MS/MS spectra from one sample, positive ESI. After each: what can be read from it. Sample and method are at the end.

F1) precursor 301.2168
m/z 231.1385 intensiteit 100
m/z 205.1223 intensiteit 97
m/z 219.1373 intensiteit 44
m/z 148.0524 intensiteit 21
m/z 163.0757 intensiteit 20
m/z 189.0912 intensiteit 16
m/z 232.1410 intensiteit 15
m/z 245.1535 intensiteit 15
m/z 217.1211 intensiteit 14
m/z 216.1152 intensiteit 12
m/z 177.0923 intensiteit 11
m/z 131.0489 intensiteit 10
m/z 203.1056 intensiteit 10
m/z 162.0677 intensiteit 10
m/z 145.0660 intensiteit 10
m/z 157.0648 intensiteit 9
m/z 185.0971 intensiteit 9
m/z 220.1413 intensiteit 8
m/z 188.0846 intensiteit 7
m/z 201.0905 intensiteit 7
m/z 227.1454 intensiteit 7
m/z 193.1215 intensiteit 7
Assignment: Ion formula C20H29O2+; adduct and structure open. Elutes at 447 s.
Ranked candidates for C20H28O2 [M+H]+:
  C=C(C)c1cc2c(c(OC)c1O)C1(C)CCCC(C)(C)C1C2 (9%)
  COc1c(C(C)C)cc2c(c1O)C1=C(CC2)C(C)(C)CCC1 (in silico) (3%)
  something else (88%)
Assigned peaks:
  131.0489 C9H7O+
  145.0660 C10H9O+
  148.0524 C9H8O2+•
  157.0648 C11H9O+
  162.0677 C10H10O2+•
  163.0757 C10H11O2+
  177.0923 C11H13O2+
  185.0971 C13H13O+
  189.0912 C12H13O2+
  201.0905 C13H13O2+
  205.1223 C13H17O2+
  216.1152 C14H16O2+•
  231.1385 C15H19O2+
  245.1535 C16H21O2+

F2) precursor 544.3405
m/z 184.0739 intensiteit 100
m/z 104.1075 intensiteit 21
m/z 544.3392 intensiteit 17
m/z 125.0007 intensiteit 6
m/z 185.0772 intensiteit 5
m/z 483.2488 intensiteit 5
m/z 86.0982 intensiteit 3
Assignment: Lipid: LPC 20:4 (C28H50NO7P, [M+H]+). Elutes at 409 s.
Assigned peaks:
  104.1075 C5H14NO+
  125.0007 C2H6O4P+
  184.0739 C5H15NO4P+
  544.3392 C28H51NO7P+ precursor

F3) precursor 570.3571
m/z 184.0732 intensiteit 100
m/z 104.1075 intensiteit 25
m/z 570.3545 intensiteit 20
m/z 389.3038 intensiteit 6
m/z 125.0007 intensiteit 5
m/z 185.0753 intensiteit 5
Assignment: [M+H]+ of LPC 22:5, C30H52NO7P (rule-based lipid annotation). Elutes at 427 s.
Assigned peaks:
  104.1075 C5H14NO+
  125.0007 C2H6O4P+
  184.0732 C5H15NO4P+
  570.3545 C30H53NO7P+ precursor

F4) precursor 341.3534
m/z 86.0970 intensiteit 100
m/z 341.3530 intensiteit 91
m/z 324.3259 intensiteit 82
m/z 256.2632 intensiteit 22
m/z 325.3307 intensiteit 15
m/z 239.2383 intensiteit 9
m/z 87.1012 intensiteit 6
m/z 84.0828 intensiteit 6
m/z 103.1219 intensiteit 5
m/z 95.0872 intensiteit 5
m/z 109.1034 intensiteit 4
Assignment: Likely formula C21H44N2O ([M+H]+, ion C21H45N2O+). Class: Fatty Acyls. Elutes at 423 s.
Ranked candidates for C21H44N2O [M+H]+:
  N-(5-aminopentyl)hexadecanamide, CCCCCCCCCCCCCCCC(=O)NCCCCCN (in silico) (11%)
  something else (89%)
Assigned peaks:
  86.0970 C5H12N+
  239.2383 C16H31O+
  256.2632 C16H34NO+
  324.3259 C21H42NO+
  341.3530 C21H45N2O+ precursor

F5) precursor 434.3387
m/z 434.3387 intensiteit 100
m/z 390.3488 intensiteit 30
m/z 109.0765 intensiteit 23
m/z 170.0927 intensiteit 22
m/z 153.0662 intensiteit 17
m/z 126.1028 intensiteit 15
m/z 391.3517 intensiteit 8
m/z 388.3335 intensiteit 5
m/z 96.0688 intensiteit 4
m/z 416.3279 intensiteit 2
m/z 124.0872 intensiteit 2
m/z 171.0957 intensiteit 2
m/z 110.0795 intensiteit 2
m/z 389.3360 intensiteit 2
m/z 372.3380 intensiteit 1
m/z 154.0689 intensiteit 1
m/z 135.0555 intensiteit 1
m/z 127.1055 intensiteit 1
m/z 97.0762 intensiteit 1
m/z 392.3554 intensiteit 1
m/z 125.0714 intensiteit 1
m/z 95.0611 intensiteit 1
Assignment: Likely formula C25H43N3O3 ([M+H]+, ion C25H44N3O3+). Class: Carboxylic acids and derivatives. Elutes at 416 s.
Assigned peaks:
  109.0765 C6H9N2+
  124.0872 C6H10N3+
  126.1028 C6H12N3+
  135.0555 C7H7N2O+
  153.0662 C7H9N2O2+
  170.0927 C7H12N3O2+
  372.3380 C24H42N3+
  388.3335 C24H42N3O+
  390.3488 C24H44N3O+
  416.3279 C25H42N3O2+
  434.3387 C25H44N3O3+ precursor

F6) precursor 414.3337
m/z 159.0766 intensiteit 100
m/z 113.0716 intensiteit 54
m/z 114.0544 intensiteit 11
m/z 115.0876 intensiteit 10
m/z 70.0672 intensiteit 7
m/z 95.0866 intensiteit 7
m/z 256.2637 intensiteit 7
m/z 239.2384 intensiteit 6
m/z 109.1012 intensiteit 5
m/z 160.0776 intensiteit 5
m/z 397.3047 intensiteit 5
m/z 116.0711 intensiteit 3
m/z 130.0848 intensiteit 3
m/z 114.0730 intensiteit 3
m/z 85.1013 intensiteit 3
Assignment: Putatively Citrulline-C16:0 (C22H43N3O4, [M+H]+): CCCCCCCCCCCCCCCC(=O)NC(CCCNC(N)=O)C(=O)O Chain isomers are possible. Elutes at 439 s.
Assigned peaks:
  85.1013 C6H13+
  95.0866 C7H11+
  109.1012 C8H13+
  113.0716 C5H9N2O+
  114.0544 C5H8NO2+
  115.0876 C5H11N2O+
  116.0711 C5H10NO2+
  159.0766 C6H11N2O3+
  239.2384 C16H31O+
  256.2637 C16H34NO+

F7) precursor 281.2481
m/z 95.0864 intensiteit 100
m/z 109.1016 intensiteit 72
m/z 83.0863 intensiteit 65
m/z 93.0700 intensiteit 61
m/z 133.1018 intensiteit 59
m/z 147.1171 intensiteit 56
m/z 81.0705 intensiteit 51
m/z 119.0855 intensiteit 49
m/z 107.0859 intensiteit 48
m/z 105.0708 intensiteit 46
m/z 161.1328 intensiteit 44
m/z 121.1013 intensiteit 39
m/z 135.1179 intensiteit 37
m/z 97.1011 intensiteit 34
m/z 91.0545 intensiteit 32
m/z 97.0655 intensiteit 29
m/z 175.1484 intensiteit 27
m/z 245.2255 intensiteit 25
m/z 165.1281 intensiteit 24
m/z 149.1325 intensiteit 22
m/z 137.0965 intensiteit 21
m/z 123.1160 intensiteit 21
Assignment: Ion formula C18H33O2+; adduct and structure open. Class: Fatty Acyls. Elutes at 436 s.
Assigned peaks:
  81.0705 C6H9+
  83.0863 C6H11+
  91.0545 C7H7+
  93.0700 C7H9+
  95.0864 C7H11+
  97.0655 C6H9O+
  97.1011 C7H13+
  105.0708 C8H9+
  107.0859 C8H11+
  109.1016 C8H13+
  119.0855 C9H11+
  121.1013 C9H13+
  133.1018 C10H13+
  135.1179 C10H15+
  137.0965 C9H13O+
  147.1171 C11H15+
  149.1325 C11H17+
  165.1281 C11H17O+

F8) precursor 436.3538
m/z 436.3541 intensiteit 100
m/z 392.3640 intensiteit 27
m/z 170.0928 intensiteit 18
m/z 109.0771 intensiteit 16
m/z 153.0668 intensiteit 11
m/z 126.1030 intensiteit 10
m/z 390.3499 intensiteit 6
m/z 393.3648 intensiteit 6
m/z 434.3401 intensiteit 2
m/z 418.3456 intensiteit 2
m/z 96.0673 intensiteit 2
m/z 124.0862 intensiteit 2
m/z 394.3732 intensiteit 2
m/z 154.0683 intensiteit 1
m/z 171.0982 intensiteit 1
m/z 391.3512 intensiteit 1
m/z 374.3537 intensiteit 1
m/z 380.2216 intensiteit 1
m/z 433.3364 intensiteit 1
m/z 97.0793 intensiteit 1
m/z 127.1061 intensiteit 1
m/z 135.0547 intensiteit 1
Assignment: Likely formula C25H45N3O3 ([M+H]+, ion C25H46N3O3+). Class: Carboxylic acids and derivatives. Elutes at 442 s.
Ranked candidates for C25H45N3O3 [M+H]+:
  CCCCCCCCCCCCCCCCCC(=O)NC(Cc1cncn1C)C(=O)O (in silico) (21%)
  something else (79%)
Assigned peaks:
  109.0771 C6H9N2+
  126.1030 C6H12N3+
  153.0668 C7H9N2O2+
  170.0928 C7H12N3O2+
  374.3537 C24H44N3+
  390.3499 C24H44N3O+
  392.3640 C24H46N3O+
  418.3456 C25H44N3O2+
  436.3541 C25H46N3O3+ precursor

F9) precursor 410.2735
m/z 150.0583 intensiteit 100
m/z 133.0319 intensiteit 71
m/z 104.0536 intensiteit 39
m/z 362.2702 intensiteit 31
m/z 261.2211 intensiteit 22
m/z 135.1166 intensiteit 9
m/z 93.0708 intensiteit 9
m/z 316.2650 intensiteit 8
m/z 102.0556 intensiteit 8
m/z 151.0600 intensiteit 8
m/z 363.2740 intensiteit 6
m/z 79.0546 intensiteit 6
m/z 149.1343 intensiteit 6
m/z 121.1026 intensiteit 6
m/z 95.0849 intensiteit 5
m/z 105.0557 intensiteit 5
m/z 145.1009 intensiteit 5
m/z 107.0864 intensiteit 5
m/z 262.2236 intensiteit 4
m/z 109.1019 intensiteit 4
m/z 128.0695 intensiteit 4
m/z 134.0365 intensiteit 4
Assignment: Likely formula C23H39NO3S ([M+H]+, ion C23H40NO3S+). Class: Carboxylic acids and derivatives. Elutes at 475 s.
Assigned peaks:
  79.0546 C6H7+
  93.0708 C7H9+
  95.0849 C7H11+
  102.0556 C4H8NO2+
  104.0536 C4H10NS+
  107.0864 C8H11+
  109.1019 C8H13+
  133.0319 C5H9O2S+
  135.1166 C10H15+
  145.1009 C11H13+
  150.0583 C5H12NO2S+
  261.2211 C18H29O+
  316.2650 C21H34NO+
  362.2702 C22H36NO3+

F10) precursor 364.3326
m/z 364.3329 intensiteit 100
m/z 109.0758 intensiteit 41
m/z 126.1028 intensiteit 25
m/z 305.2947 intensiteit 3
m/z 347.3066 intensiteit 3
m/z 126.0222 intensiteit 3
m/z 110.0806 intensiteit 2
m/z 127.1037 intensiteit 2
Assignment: Likely formula C22H41N3O ([M+H]+, ion C22H42N3O+). Class: Fatty Acyls. Elutes at 425 s.
Ranked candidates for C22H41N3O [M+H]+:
  CCCCCCCCCCCCCCCC(=O)NCCc1cncn1C (in silico) (10%)
  CCCCCCCCCCCCCCCC(=O)N(C)CCc1c[nH]cn1 (in silico) (3%)
  something else (87%)
Assigned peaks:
  109.0758 C6H9N2+
  126.1028 C6H12N3+
  305.2947 C20H37N2+
  347.3066 C22H39N2O+
  364.3329 C22H42N3O+ precursor

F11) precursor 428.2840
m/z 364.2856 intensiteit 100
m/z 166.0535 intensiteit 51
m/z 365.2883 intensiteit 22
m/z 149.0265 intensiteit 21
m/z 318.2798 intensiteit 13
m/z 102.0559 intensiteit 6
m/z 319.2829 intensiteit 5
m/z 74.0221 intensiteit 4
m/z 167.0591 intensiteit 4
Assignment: Likely formula C23H41NO4S ([M+H]+, ion C23H42NO4S+). Class: Carboxylic acids and derivatives. Elutes at 439 s.
Assigned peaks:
  102.0559 C4H8NO2+
  149.0265 C5H9O3S+
  166.0535 C5H12NO3S+
  318.2798 C21H36NO+
  364.2856 C22H38NO3+

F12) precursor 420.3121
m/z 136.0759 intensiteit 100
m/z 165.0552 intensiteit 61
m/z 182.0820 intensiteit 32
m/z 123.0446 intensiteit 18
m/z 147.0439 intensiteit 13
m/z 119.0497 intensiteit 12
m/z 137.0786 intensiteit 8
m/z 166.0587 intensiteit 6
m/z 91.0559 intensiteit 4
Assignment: Neutral formula C25H41NO4 ([M+H]+); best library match Tyr-C16:0, SMILES CCCCCCCCCCCCCCCC(=O)NC(Cc1ccc(O)cc1)C(=O)O. Branching and double-bond position are not determined by this spectrum. Class: Carboxylic acids and derivatives. Elutes at 481 s.
Assigned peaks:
  119.0497 C8H7O+
  123.0446 C7H7O2+
  136.0759 C8H10NO+
  147.0439 C9H7O2+
  165.0552 C9H9O3+
  182.0820 C9H12NO3+

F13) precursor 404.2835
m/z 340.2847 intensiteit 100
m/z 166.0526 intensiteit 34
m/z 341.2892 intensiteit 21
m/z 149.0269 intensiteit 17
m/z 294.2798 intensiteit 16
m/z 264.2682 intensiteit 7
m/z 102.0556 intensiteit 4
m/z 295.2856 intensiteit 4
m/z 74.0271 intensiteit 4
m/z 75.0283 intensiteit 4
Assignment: Likely formula C21H41NO4S ([M+H]+, ion C21H42NO4S+). Class: Carboxylic acids and derivatives. Elutes at 447 s.
Ranked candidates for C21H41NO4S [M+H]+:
  2-(hexadecanoylamino)-4-methylsulfinylbutanoic acid, CCCCCCCCCCCCCCCC(=O)NC(CCS(C)=O)C(=O)O (in silico) (14%)
  something else (86%)
Assigned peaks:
  102.0556 C4H8NO2+
  149.0269 C5H9O3S+
  264.2682 C18H34N+
  294.2798 C19H36NO+
  340.2847 C20H38NO3+

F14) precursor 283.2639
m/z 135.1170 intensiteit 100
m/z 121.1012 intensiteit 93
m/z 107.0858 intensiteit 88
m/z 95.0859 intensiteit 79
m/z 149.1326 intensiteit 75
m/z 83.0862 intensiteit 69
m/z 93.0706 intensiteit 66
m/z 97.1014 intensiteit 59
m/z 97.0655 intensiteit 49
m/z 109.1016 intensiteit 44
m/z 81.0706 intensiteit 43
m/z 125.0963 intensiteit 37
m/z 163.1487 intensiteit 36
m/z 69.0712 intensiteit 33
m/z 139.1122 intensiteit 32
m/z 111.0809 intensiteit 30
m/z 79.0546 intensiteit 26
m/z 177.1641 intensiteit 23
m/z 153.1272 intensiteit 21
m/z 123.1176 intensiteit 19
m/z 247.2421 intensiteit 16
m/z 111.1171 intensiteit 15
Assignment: Ion formula C18H35O2+; adduct and structure open. Class: Fatty Acyls. Elutes at 459 s.
Assigned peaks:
  79.0546 C6H7+
  81.0706 C6H9+
  83.0862 C6H11+
  93.0706 C7H9+
  95.0859 C7H11+
  97.0655 C6H9O+
  97.1014 C7H13+
  107.0858 C8H11+
  109.1016 C8H13+
  111.0809 C7H11O+
  111.1171 C8H15+
  121.1012 C9H13+
  123.1176 C9H15+
  125.0963 C8H13O+
  135.1170 C10H15+
  139.1122 C9H15O+
  149.1326 C11H17+
  153.1272 C10H17O+
  247.2421 C18H31+

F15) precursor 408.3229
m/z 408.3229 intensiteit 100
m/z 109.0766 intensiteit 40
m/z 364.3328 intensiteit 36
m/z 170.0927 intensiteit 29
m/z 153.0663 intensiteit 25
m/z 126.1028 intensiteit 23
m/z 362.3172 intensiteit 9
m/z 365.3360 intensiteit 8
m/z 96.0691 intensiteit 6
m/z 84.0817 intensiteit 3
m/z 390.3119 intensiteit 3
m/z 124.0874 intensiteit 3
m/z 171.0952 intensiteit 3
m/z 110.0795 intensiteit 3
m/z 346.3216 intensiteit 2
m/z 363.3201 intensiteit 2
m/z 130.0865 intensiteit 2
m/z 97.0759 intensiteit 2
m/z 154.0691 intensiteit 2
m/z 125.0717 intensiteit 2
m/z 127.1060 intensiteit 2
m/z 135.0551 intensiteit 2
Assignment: Likely formula C23H41N3O3 ([M+H]+, ion C23H42N3O3+). Class: Carboxylic acids and derivatives. Elutes at 406 s.
Ranked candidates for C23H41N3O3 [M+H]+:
  CCCCCCCCCCCCCCCC(=O)NC(Cc1cncn1C)C(=O)O (in silico) (22%)
  something else (78%)
Assigned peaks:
  84.0817 C5H10N+
  97.0759 C5H9N2+
  109.0766 C6H9N2+
  124.0874 C6H10N3+
  125.0717 C6H9N2O+
  126.1028 C6H12N3+
  130.0865 C6H12NO2+
  153.0663 C7H9N2O2+
  170.0927 C7H12N3O2+
  346.3216 C22H40N3+
  362.3172 C22H40N3O+
  364.3328 C22H42N3O+
  390.3119 C23H40N3O2+
  408.3229 C23H42N3O3+ precursor

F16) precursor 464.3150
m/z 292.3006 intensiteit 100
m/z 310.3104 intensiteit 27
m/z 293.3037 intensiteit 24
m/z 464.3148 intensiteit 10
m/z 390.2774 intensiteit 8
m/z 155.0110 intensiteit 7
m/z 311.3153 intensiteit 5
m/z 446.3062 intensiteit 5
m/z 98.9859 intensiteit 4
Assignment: Likely formula C23H46NO6P ([M+H]+, ion C23H47NO6P+). Class: Glycerophospholipids. Elutes at 437 s.
Ranked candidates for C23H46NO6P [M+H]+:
  CCCCCC=CCC=CCCCCCCCCNCCOP(=O)(O)OCC(O)CO (in silico) (14%)
  something else (86%)
Assigned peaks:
  155.0110 C3H8O5P+
  292.3006 C20H38N+
  310.3104 C20H40NO+
  390.2774 C20H41NO4P+
  446.3062 C23H45NO5P+
  464.3148 C23H47NO6P+ precursor

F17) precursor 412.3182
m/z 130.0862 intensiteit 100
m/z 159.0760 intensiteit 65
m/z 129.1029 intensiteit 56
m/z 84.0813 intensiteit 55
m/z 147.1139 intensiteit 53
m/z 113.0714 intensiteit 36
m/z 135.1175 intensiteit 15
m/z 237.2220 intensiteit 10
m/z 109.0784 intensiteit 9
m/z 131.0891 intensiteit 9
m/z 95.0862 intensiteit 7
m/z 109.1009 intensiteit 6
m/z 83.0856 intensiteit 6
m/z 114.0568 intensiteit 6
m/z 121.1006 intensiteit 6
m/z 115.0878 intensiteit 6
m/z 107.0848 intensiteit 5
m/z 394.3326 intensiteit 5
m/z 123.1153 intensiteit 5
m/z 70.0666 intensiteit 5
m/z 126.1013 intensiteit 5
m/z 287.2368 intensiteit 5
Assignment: Tentative: FA 16:1 amide of citrulline (C22H41N3O4, [M+H]+). Double-bond position and branching are not determined. Belongs to N-acyl amide. Elutes at 413 s.
Assigned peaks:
  84.0813 C5H10N+
  113.0714 C5H9N2O+
  129.1029 C6H13N2O+
  130.0862 C6H12NO2+
  135.1175 C10H15+
  147.1139 C6H15N2O2+
  159.0760 C6H11N2O3+

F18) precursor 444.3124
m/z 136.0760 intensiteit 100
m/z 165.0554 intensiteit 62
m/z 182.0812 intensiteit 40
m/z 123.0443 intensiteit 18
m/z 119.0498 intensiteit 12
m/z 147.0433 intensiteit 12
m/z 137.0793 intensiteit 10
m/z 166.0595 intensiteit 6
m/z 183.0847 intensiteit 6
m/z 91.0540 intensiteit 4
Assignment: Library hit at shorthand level: FA 18:2 amide of tyrosine | C27H41NO4 | [M+H]+. Belongs to N-acyl amide. Elutes at 467 s.
Assigned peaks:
  91.0540 C7H7+
  119.0498 C8H7O+
  123.0443 C7H7O2+
  136.0760 C8H10NO+
  165.0554 C9H9O3+
  182.0812 C9H12NO3+

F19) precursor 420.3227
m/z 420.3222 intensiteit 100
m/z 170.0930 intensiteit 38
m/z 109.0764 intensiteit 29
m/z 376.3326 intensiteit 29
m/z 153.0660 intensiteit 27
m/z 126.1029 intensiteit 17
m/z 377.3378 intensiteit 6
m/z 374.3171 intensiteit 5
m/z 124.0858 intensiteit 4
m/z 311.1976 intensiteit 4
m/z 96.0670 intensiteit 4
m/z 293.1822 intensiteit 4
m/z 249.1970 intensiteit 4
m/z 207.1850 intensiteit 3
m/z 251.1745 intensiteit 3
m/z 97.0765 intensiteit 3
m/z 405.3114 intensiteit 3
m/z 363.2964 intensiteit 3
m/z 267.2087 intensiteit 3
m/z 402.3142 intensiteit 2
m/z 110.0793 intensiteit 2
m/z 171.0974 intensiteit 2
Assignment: Likely formula C24H41N3O3 ([M+H]+, ion C24H42N3O3+). Class: Carboxylic acids and derivatives. Elutes at 400 s.
Assigned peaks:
  97.0765 C5H9N2+
  109.0764 C6H9N2+
  126.1029 C6H12N3+
  153.0660 C7H9N2O2+
  170.0930 C7H12N3O2+
  249.1970 C15H25N2O+
  267.2087 C15H27N2O2+
  374.3171 C23H40N3O+
  376.3326 C23H42N3O+
  402.3142 C24H40N3O2+
  420.3222 C24H42N3O3+ precursor

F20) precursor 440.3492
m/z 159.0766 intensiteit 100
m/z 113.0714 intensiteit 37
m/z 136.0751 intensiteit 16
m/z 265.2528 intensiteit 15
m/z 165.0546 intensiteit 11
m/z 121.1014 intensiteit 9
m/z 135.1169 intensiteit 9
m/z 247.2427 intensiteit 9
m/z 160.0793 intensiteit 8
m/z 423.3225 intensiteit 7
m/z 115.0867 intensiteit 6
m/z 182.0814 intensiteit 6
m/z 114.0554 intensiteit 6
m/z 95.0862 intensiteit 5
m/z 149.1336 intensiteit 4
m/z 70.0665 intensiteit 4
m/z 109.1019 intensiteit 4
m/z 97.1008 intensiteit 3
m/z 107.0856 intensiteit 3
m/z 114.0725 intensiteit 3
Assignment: C24H45N3O4, seen as [M+H]+: FA 18:1 amide of citrulline. Class: N-acyl amide. Elutes at 449 s.
Assigned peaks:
  95.0862 C7H11+
  97.1008 C7H13+
  107.0856 C8H11+
  109.1019 C8H13+
  113.0714 C5H9N2O+
  114.0554 C5H8NO2+
  115.0867 C5H11N2O+
  121.1014 C9H13+
  135.1169 C10H15+
  149.1336 C11H17+
  159.0766 C6H11N2O3+
  247.2427 C18H31+
  265.2528 C18H33O+
  423.3225 C24H43N2O4+

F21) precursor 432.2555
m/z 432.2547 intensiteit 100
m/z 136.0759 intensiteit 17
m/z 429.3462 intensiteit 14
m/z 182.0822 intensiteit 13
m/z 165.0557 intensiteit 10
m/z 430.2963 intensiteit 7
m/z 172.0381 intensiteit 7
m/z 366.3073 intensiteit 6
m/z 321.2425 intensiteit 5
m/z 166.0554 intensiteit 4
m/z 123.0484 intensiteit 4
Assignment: Likely formula C23H39NO3S ([M+Na]+, ion C23H39NNaO3S+). Class: Carboxylic acids and derivatives. Another ion of the same compound would help confirm this. Elutes at 475 s.
Assigned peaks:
  123.0484 C4H11O2S+
  136.0759 C8H10NO+
  165.0557 C9H9O3+
  172.0381 C8H7NNaO2+
  182.0822 C9H12NO3+
  321.2425 C20H33O3+
  432.2547 C23H39NNaO3S+ precursor

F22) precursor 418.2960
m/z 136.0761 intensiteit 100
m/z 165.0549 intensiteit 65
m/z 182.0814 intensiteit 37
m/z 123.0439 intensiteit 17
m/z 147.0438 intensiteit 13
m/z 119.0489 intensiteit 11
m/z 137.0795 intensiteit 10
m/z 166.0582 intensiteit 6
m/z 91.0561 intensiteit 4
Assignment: Likely formula C25H39NO4 ([M+H]+, ion C25H40NO4+). Class: Carboxylic acids and derivatives. Elutes at 454 s.
Assigned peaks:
  119.0489 C8H7O+
  123.0439 C7H7O2+
  136.0761 C8H10NO+
  147.0438 C9H7O2+
  165.0549 C9H9O3+
  182.0814 C9H12NO3+

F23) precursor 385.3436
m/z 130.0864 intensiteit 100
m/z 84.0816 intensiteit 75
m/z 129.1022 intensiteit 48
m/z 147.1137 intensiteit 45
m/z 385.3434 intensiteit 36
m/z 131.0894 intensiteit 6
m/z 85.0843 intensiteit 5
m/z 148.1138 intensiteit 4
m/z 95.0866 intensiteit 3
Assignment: Level 2: Lys-C16:0 | C22H44N2O3 | [M+H]+ | CCCCCCCCCCCCCCCC(=O)NC(CCCCN)C(=O)O Could also be CCCCCCCCCCCCCCCC(=O)NCCCCC(N)C(=O)O. Compound class: Organic acids and derivatives / Carboxylic acids and derivatives. Elutes at 403 s.
Assigned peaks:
  84.0816 C5H10N+
  95.0866 C7H11+
  129.1022 C6H13N2O+
  130.0864 C6H12NO2+
  147.1137 C6H15N2O2+
  385.3434 C22H45N2O3+ precursor

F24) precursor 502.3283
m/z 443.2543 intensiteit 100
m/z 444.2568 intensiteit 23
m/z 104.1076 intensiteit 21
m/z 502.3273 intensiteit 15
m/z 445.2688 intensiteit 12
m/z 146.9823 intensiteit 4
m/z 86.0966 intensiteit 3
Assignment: Level 3: C24H50NO6P | [M+Na]+ | LPC O-16:1 or isomer. (ether lysophosphatidylcholine). Elutes at 431 s.
Assigned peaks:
  86.0966 C5H12N+
  104.1076 C5H14NO+
  146.9823 C2H5NaO4P+
  443.2543 C21H41NaO6P+
  445.2688 C21H43NaO6P+
  502.3273 C24H50NNaO6P+ precursor

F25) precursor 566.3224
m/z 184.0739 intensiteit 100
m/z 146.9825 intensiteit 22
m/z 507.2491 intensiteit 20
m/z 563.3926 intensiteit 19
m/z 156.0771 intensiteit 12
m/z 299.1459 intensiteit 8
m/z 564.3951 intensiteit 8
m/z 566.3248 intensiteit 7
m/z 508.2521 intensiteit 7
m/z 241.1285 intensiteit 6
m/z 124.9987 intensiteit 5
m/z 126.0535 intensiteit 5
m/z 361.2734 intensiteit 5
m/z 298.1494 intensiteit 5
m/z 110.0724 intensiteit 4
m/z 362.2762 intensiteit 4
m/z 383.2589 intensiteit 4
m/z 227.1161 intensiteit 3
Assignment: Ion formula C28H50NNaO7P+; adduct and structure open. Class: Glycerophospholipids. Elutes at 404 s.
Assigned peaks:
  126.0535 C4H9NNaO2+
  146.9825 C2H5NaO4P+
  507.2491 C25H41NaO7P+
  566.3248 C28H50NNaO7P+ precursor

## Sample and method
Source given for the study: food metagenome
Acquired on: maXis
Preparation in this study: Ethanol-water (19:1) extraction using FoodOmics protocol; sulfadimethoxine internal standard; C18 reverse-phase UHPLC; Bruker maXis Impact HD, ESI positive, MS and MS/MS.
Method: C18 RP-UHPLC, positive ESI, maXis Impact
Strain: Empire brand, raised without antibiotics
Extract: ethanol-water (19:1)
Material: ground meat
Data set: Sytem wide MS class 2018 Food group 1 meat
